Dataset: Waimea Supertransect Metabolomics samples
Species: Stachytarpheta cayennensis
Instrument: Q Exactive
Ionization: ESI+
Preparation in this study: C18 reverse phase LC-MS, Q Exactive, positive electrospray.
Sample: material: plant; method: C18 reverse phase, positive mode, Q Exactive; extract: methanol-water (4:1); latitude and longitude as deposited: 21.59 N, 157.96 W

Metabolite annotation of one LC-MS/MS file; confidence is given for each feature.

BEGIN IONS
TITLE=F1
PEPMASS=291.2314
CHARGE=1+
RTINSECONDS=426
79.0547 527 C6H7+
81.0703 397 C6H9+
91.0546 226 C7H7+
93.0703 999 C7H9+
95.0859 322 C7H11+
107.0859 586 C8H11+
121.1014 545 C9H13+
135.1167 828 C10H15+
149.1323 460 C11H17+
291.2319 391 precursor
END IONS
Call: Composition C19H31O2+; not identified further. Likely class: Fatty Acyls. Estimated probability 1.00.

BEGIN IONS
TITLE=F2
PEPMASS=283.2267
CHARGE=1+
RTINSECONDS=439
81.0704 698 C6H9+
85.0653 368 C5H9O+
95.0859 884 C7H11+
109.1015 619 C8H13+
113.0964 300 C7H13O+
123.1169 267 C9H15+
127.0755 347 C7H11O2+
133.1011 342 C10H13+
167.1426 313 C11H19O+
251.2003 999 C16H27O2+ (CH4O lost)
END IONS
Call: Composition C17H31O3+; not identified further. Estimated probability 0.99.

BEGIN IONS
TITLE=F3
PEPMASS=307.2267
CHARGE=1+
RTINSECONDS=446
79.0547 611 C6H7+
81.0704 829 C6H9+
91.0547 572 C7H7+
93.0702 671 C7H9+
97.0651 634 C6H9O+
105.0701 999 C8H9+
107.0858 689 C8H11+
119.0856 660 C9H11+
133.1011 808 C10H13+
275.2003 909 C18H27O2+ (CH4O lost)
END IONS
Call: Composition C19H31O3+; not identified further. Estimated probability 1.00.

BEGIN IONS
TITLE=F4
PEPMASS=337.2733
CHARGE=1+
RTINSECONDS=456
79.0547 189 C6H7+
81.0704 785 C6H9+
83.0862 242 C6H11+
93.0704 228 C7H9+
95.0860 626 C7H11+
97.1016 174 C7H13+
109.1014 417 C8H13+
123.1170 149 C9H15+
147.1170 172 C11H15+
337.2729 999 precursor
END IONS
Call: Composition C21H37O3+; not identified further. Estimated probability 1.00.

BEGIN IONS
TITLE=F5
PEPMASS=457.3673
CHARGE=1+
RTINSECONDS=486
95.0859 237 C7H11+
107.0859 138 C8H11+
109.1014 191 C8H13+
119.0857 158 C9H11+
121.1012 194 C9H13+
163.1479 164 C12H19+
189.1637 268 C14H21+
191.1792 999 C14H23+
203.1792 844 C15H23+
249.1852 161 C16H25O2+
END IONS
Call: Likely formula C30H48O3 ([M+H]+, ion C30H49O3+). Likely class: Prenol lipids. Estimated probability 0.93.
Ranked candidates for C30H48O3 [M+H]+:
  0.30 Oleanolic acid, CC1(C)CCC2(C(=O)O)CCC3(C)C(=CCC4C5(C)CCC(O)C(C)(C)C5CCC43C)C2C1
  0.15 Ursolic acid, CC1CCC2(C(=O)O)CCC3(C)C(=CCC4C5(C)CCC(O)C(C)(C)C5CCC43C)C2C1C
  0.08 CC(C)=C1CCC2(C(=O)O)CCC3(C)C(CCC4C5(C)CCC(O)C(C)(C)C5CCC43C)C12
  0.04 28-oxoallobetulin, CC1(C)CCC23CCC4(C)C(CCC5C6(C)CCC(O)C(C)(C)C6CCC54C)C2C1OC3=O
  0.03 Maprounic acid, CC1(C)CCC2(C(=O)O)CC=C3C(C)(CCC4C3(C)CCC3C(C)(C)C(O)CCC43C)C2C1
  0.40 other

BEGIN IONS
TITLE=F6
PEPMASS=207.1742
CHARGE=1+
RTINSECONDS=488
95.0858 197 C7H11+
107.0858 295 C8H11+
119.0857 312 C9H11+ (C5H12O lost)
133.1012 408 C10H13+ (C4H10O lost)
135.1168 773 C10H15+ (C4H8O lost)
147.0439 345
147.1166 277 C11H15+ (C3H8O lost)
175.0388 315
189.1636 999 C14H21+ (H2O lost)
207.1741 385 precursor
END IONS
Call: Composition C14H23O+; not identified further. Estimated probability 1.00.

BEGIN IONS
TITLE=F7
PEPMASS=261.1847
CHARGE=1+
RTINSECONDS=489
107.0858 33
109.1020 19
119.0854 80 C9H11+
121.1015 23
133.1007 21
145.1015 77 C11H13+
159.1167 56 C12H15+
173.1322 34
215.1792 999 C16H23+ (CH2O2 lost)
261.1846 350 precursor
END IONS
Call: Composition C17H25O2+; not identified further. Estimated probability 1.00.

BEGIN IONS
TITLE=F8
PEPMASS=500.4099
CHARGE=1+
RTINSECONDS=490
133.1014 229 C10H13+
161.1324 157 C12H17+
187.1487 159 C14H19+
189.1634 545 C14H21+
191.1795 171 C14H23+
201.1637 240 C15H21+
203.1794 419 C15H23+
207.1742 999 C14H23O+
247.1685 351
437.3425 180 C30H45O2+ (C2H9NO lost)
END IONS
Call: Composition C32H54NO3+; not identified further. Estimated probability 0.99.

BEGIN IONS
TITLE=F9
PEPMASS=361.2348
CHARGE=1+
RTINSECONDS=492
173.0487 48
309.7900 105
309.8233 75
334.1186 51
343.2241 876 C20H32NaO3+ (H2O lost)
361.2350 999 precursor
END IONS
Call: Composition C20H34NaO4+; not identified further. Estimated probability 0.93.

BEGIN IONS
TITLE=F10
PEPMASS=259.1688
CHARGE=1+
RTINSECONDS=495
119.0861 55 C9H11+
131.0858 65 C10H11+
143.0856 119 C11H11+
145.1013 80 C11H13+
157.1011 139 C12H13+
171.1167 178 C13H15+ (C4H8O2 lost)
185.1320 81 C14H17+ (C3H6O2 lost)
213.1636 999 C16H21+ (CH2O2 lost)
231.1735 107
259.1693 255 precursor
END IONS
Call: Composition C17H23O2+; not identified further. Estimated probability 0.99.

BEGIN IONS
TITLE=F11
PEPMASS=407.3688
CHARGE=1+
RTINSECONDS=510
81.0704 624 C6H9+
95.0860 999 C7H11+
107.0858 309 C8H11+
109.1014 384 C8H13+
121.1016 268 C9H13+
123.1165 258 C9H15+
137.1322 475 C10H17+
149.1325 232 C11H17+
173.1325 257 C13H17+
407.3690 549 precursor
END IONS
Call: Composition C30H47+; not identified further. Estimated probability 0.97.

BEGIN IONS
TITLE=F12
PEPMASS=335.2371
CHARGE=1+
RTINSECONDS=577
91.0549 122 C7H7+
105.0705 104 C8H9+
131.0491 999 C9H7O+
133.1017 102 C10H13+
147.1176 95 C11H15+
159.0810 117 C11H11O+
183.0803 416 C13H11O+
189.1639 210 C14H21+
251.1427 443 C18H19O+ (C6H12 lost)
335.2368 823 precursor
END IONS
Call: The ion is best explained as C24H31O+.

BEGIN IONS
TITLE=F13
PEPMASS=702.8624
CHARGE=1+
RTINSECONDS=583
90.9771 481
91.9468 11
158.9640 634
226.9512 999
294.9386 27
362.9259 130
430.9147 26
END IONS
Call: Unassigned.

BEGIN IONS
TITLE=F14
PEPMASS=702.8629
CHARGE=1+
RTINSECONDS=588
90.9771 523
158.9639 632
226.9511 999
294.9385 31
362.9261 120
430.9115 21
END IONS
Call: Not annotated.

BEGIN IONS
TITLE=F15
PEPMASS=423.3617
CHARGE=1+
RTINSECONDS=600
81.0704 774 C6H9+
82.9453 381
90.9770 311
95.0859 999 C7H11+
109.1015 475 C8H13+
123.1169 506 C9H15+
137.1324 851 C10H17+
149.1325 207 C11H17+
215.1795 220 C16H23+
218.9195 218
END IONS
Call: Tentative composition C30H47O+. Estimated probability 0.87.
